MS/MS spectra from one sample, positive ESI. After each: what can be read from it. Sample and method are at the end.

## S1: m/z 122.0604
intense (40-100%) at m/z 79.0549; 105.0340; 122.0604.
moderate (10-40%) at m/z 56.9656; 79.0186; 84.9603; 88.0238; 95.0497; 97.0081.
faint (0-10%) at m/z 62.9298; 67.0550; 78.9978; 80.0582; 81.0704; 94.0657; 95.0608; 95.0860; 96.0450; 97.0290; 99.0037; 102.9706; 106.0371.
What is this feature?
The ion is C7H8NO+. It comes off at 0.2 min.
Assigned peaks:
  m/z 122.0604 precursor
  m/z 105.0340 C7H5O+ (NH3 lost)
  m/z 96.0450 C5H6NO+ (C2H2 lost)
  m/z 95.0497 C6H7O+ (HCN lost)
  m/z 94.0657 C6H8N+ (CO lost)
  m/z 79.0549 C6H7+ (HNCO lost)
  m/z 79.0186 C5H3O+ (C2H5N lost)
  m/z 67.0550 C5H7+ (C2HNO lost)

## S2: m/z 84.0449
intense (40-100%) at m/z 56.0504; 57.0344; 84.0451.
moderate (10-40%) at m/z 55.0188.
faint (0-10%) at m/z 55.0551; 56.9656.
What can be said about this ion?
C4H6NO+; most likely C4H5NO as [M+H]+. No structure assigned. It comes off at 0.7 min.
Possible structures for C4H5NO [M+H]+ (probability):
  1-azabicyclo[2.1.0]pentan-5-one, O=C1C2CCN12, p=0.13
  1-(2H-azirin-3-yl)ethanone, CC(=O)C1=NC1, p=0.05
  not listed, p=0.82
Assigned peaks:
  m/z 84.0451 precursor
  m/z 57.0344 C3H5O+ (HCN lost)
  m/z 56.0504 C3H6N+ (CO lost)
  m/z 55.0188 C3H3O+ (CH3N lost)

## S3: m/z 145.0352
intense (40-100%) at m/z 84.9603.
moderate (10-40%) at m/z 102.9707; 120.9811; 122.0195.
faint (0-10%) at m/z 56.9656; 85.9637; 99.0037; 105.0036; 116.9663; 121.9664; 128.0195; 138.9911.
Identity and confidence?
Unassigned. It comes off at 0.4 min.

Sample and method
Organism or sample type: Equus caballus
Study design: Plasma from Arabian horses with equine metabolic syndrome (obesity, hyperinsulinemia) and matched controls was profiled by untargeted LC-MS to find metabolic markers. Groups are control, EMS and EMS treated.
Sample: method: dd-MS2 acquisition; health: equine metabolic syndrome; material: blood plasma
Dataset: Metabolomics Workbench ST000244 - GNPS - Metabolomic Diagnosis in Horse
